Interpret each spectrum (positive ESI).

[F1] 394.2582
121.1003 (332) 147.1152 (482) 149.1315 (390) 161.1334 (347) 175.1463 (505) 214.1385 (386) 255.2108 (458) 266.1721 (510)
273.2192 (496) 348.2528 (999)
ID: Assigned ions: 348.2528 C21H34NO3+, 273.2192 C19H29O+, 255.2108 C19H27+. Likely formula C22H35NO5 ([M+H]+, ion C22H36NO5+). RT 294 s.

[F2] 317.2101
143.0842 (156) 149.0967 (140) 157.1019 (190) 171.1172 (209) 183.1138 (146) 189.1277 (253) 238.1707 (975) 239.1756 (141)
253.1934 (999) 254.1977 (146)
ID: Likely formula C20H28O3 ([M+H]+, ion C20H29O3+). RT 308 s.
Ranked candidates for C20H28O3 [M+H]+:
  0.23 CC(C)(O)c1ccc2c(c1)CCC1C(C)(C(=O)O)CCCC21C
  0.04 Majusanic acid E, CC(CO)c1ccc2c(c1)CCC1C(C)(C(=O)O)CCCC21C
  0.04 CC(C)c1ccc2c(c1)C(O)CC1C(C)(C(=O)O)CCCC21C
  0.69 not listed

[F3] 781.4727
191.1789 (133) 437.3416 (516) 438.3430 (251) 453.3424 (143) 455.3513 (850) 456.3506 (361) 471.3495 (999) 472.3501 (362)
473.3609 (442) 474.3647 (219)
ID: Assigned ions: 471.3495 C30H47O4+, 455.3513 C30H47O3+, 437.3416 C30H45O2+. Likely formula C42H68O13 ([M+H]+, ion C42H69O13+). RT 261 s.

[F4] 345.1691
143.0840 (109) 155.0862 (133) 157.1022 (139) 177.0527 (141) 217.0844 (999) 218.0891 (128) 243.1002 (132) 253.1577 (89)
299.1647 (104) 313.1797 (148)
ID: Likely formula C20H24O5 ([M+H]+, ion C20H25O5+). Class: Prenol lipids. RT 274 s.
Ranked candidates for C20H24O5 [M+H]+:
  0.19 CC(C(=O)O)c1ccc2c(c1)C(=O)CC1C(C)(C(=O)O)CCCC21C (in silico)
  0.05 CC1(C(=O)O)CCCC2(C)C3=C(CCC12)C(=O)C1=C(CC3)C(=O)OC1
  0.76 not listed

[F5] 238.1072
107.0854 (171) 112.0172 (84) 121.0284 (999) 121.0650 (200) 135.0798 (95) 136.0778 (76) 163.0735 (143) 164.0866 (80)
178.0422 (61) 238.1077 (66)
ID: Fragments: 121.0650 C8H9O+, 121.0284 C7H5O2+. Ion formula C12H16NO4+; adduct and structure open. RT 163 s.

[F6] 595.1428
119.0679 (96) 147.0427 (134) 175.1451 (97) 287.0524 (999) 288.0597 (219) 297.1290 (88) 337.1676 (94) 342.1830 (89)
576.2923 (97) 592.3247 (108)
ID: Ion formula C30H27O13+; adduct and structure open. RT 256 s.
Ranked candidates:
  0.14 Cyanidin 3-O-(6-O-p-coumaroyl)glucoside, O=C(C=Cc1ccc(O)cc1)OCC1OC(Oc2cc3c(O)cc(O)cc3[o+]c2-c2ccc(O)c(O)c2)C(O)C(O)C1O as [M]+
  0.05 O=C(C=Cc1ccc(O)cc1)OCC1OC(Oc2cc3c(O)cc(=O)cc-3oc2-c2ccc(O)c(O)c2)C(O)C(O)C1O as [M+H]+
  0.04 buddlenoid A, O=C(C=Cc1ccc(O)cc1)OCC1OC(Oc2cc(O)c3c(=O)c(O)c(-c4ccc(O)cc4)oc3c2)C(O)C(O)C1O as [M+H]+
  0.77 not listed

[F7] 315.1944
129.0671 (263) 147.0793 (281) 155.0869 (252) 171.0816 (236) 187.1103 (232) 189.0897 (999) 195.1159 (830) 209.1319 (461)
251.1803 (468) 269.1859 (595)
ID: Ion formula C20H27O3+; adduct and structure open. RT 263 s.

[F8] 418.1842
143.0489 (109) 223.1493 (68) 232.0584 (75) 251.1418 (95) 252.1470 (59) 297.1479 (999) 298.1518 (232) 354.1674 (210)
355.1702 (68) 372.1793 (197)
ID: Likely formula C22H27NO7 ([M+H]+, ion C22H28NO7+). RT 236 s.

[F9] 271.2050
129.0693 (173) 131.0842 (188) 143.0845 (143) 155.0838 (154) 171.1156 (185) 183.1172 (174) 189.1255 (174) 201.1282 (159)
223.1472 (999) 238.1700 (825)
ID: Ion formula C19H27O+; adduct and structure open. RT 308 s.

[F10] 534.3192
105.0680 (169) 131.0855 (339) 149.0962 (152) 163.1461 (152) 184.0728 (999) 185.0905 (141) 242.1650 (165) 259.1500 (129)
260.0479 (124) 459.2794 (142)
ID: Ion formula C26H49NO8P+; adduct and structure open. This ion alone may not settle the call. RT 306 s.

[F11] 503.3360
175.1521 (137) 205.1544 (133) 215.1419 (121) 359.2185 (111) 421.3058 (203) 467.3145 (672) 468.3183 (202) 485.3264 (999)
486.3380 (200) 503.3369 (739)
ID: Ion formula C30H47O6+; adduct and structure open. RT 254 s.
Ranked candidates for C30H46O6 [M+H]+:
  0.07 3,6,19-Trihydroxy-23-oxo-12-ursen-28-oic acid, CC1CCC2(C(=O)O)CCC3(C)C(=CCC4C5(C)CCC(O)C(C)(C=O)C5C(O)CC43C)C2C1(C)O
  0.05 CC1CCC2(C(=O)O)CCC3(C)C(=CC(=O)C4C5(C)CC(O)C(O)C(C)(C)C5CCC43C)C2C1(C)O
  0.04 3beta,7beta,15alpha,24-tetrahydroxyolean-12-ene-11,22-dione, CC1(C)CC(=O)C2(C)CC(O)C3(C)C(=CC(=O)C4C5(C)CCC(O)C(C)(CO)C5CC(O)C43C)C2C1
  0.03 CC1CCC2(C(=O)O)CCC3(C)C(=CC(=O)C4C5(C)CCC(O)C(C)(CO)C5CCC43C)C2C1(C)O
  0.81 not listed

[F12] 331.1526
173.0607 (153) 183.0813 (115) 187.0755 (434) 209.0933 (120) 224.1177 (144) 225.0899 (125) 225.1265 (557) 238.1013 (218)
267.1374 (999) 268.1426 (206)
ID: Likely formula C19H22O5 ([M+H]+, ion C19H23O5+). RT 215 s.

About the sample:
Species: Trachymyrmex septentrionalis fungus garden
Mass spectrometer: maXis
Sample: material: fungus garden; latitude and longitude as deposited: 34.58 N, 78.45 W; method: reverse phase C18, ESI positive, maXis Q-TOF; extract: dichloromethane-methanol 2:1
Data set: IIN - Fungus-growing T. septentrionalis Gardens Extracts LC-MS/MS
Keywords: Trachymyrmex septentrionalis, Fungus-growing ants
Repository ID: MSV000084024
